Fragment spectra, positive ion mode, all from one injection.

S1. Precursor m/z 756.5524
60.082, 4;
86.097, 17 "C5H12N+";
125.000, 10 "C2H6O4P+";
184.073, 100;
185.077, 3;
756.554, 9 "C42H79NO8P+ precursor"
ID: Level 3: PC 34:3 | C42H78NO8P | [M+H]+. Only the total of carbons and double bonds is known. Observed at 664 s.

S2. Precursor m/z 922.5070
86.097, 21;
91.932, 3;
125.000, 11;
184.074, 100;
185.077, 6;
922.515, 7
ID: No confident match or formula. Observed at 667 s.

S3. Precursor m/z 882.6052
86.097, 20 "C5H12N+";
91.928, 3;
91.934, 3;
125.000, 12 "C2H6O4P+";
184.074, 100;
185.077, 6;
202.123, 13 "C13H16NO+";
824.553, 12;
825.561, 4
ID: Lipid: PC 44:10 (C52H84NO8P, [M+H]+). Sum composition; the individual chains are not resolved. Observed at 671 s.

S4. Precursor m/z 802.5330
57.071, 6 "C4H9+";
60.082, 2;
67.055, 11 "C5H7+";
69.070, 2;
71.074, 8;
71.086, 7 "C5H11+";
79.055, 5 "C6H7+";
81.070, 5 "C6H9+";
83.086, 3;
85.102, 6 "C6H13+";
86.097, 70 "C5H12N+";
91.055, 7 "C7H7+";
91.929, 9;
93.070, 5 "C7H9+";
95.086, 11 "C7H11+";
105.070, 6 "C8H9+";
109.102, 5 "C8H13+";
117.070, 3;
125.000, 7;
131.086, 5 "C10H11+";
146.982, 100 "C2H5NaO4P+";
184.073, 66;
313.275, 9 "C19H37O3+";
487.226, 2;
619.469, 42;
620.473, 10;
743.463, 23 "C41H69NaO8P+";
744.465, 5;
802.535, 72 "C44H78NNaO8P+ precursor"
ID: Composition C44H78NNaO8P+; not identified further. (p = 0.97). Observed at 677 s.

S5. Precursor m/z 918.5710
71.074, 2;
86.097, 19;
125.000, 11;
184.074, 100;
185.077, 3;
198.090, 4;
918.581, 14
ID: Unassigned. Observed at 678 s.

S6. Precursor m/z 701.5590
60.081, 2;
86.097, 14 "C5H12N+";
89.060, 4;
91.929, 4;
119.086, 20 "C9H11+";
120.089, 10;
125.000, 8 "C2H6O4P+";
133.086, 2;
184.074, 100;
185.076, 4;
701.555, 3 "C39H78N2O6P+ precursor"
ID: SM 34:2;O2, C39H77N2O6P, [M+H]+; sphingomyelin by its class-specific fragments. Observed at 680 s.

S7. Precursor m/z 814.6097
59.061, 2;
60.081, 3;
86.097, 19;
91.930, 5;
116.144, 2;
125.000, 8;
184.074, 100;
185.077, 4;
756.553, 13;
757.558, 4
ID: No confident match or formula. Observed at 685 s.

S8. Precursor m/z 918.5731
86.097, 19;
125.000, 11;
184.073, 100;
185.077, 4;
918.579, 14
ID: No confident match or formula. Observed at 686 s.

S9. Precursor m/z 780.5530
60.082, 4;
86.097, 17 "C5H12N+";
125.000, 10 "C2H6O4P+";
184.074, 100;
185.077, 3;
780.554, 7 "C44H79NO8P+ precursor"
ID: Fragments are those of a phosphatidylcholine. Mass fits PC 36:5, C44H78NO8P, as [M+H]+. Observed at 689 s.

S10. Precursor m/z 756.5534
60.082, 3;
86.097, 17 "C5H12N+";
125.000, 10 "C2H6O4P+";
184.074, 100;
185.077, 3;
756.553, 10 "C42H79NO8P+ precursor"
ID: phosphatidylcholine; PC 34:3; C42H78NO8P; [M+H]+. Observed at 692 s.

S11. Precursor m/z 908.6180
86.097, 18 "C5H12N+";
91.928, 3;
91.934, 4;
125.000, 9 "C2H6O4P+";
184.074, 100;
185.077, 4;
850.573, 12 "C51H81NO7P+";
851.570, 3
ID: Lipid: PC 46:11 (C54H86NO8P, [M+H]+). Observed at 693 s.

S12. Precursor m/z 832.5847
59.061, 3;
60.081, 4;
86.097, 17 "C5H12N+";
91.934, 4;
125.000, 13 "C2H6O4P+";
184.073, 100;
185.077, 6;
832.577, 4
ID: [M+H]+ of PC 40:7, C48H82NO8P (rule-based lipid annotation). Only the total of carbons and double bonds is known. Observed at 694 s.

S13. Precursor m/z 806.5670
60.082, 3;
86.097, 21 "C5H12N+";
125.000, 11 "C2H6O4P+";
146.982, 4;
184.074, 100;
185.077, 3;
806.568, 9 "C46H81NO8P+ precursor"
ID: Lipid PC 38:6 (C46H80NO8P, [M+H]+); chains and positions are not fixed. (p = 0.99). Observed at 699 s.

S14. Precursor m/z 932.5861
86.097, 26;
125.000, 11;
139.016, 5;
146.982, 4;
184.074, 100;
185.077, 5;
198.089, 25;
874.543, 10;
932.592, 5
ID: Unassigned. Observed at 700 s.

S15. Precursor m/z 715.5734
59.061, 12 "C2H7N2+";
73.029, 5 "C3H5O2+";
86.097, 13 "C5H12N+";
89.060, 4;
91.933, 7;
125.000, 10 "C2H6O4P+";
184.074, 100;
715.568, 4
ID: Lipid: SM 35:2;O2 (C40H79N2O6P, [M+H]+). Observed at 701 s.

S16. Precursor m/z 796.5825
59.061, 12;
60.082, 4;
71.073, 2;
76.992, 2;
86.097, 38 "C5H12N+";
91.933, 3;
105.021, 2;
125.000, 5 "C2H6O4P+";
139.016, 30 "C3H8O4P+";
146.168, 3;
173.962, 3;
184.074, 67;
185.077, 4;
198.089, 100 "C6H17NO4P+";
470.998, 4;
580.052, 3;
587.514, 3;
587.609, 3;
796.578, 6
ID: Composition C45H83NO8P+; not identified further. (p = 0.98). Observed at 701 s.

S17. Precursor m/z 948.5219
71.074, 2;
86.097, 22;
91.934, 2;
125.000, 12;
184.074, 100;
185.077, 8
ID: Unknown. Observed at 708 s.

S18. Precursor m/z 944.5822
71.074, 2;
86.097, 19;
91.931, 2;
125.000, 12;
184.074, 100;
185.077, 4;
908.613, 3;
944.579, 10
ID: Unknown. Observed at 709 s.

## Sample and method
Organism: Homo sapiens
MS platform: Q-Exactive
Preparation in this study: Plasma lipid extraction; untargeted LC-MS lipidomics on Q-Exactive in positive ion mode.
Method: positive mode LC-MS, Q-Exactive
Clinical group: normal control
Material: plasma
Project: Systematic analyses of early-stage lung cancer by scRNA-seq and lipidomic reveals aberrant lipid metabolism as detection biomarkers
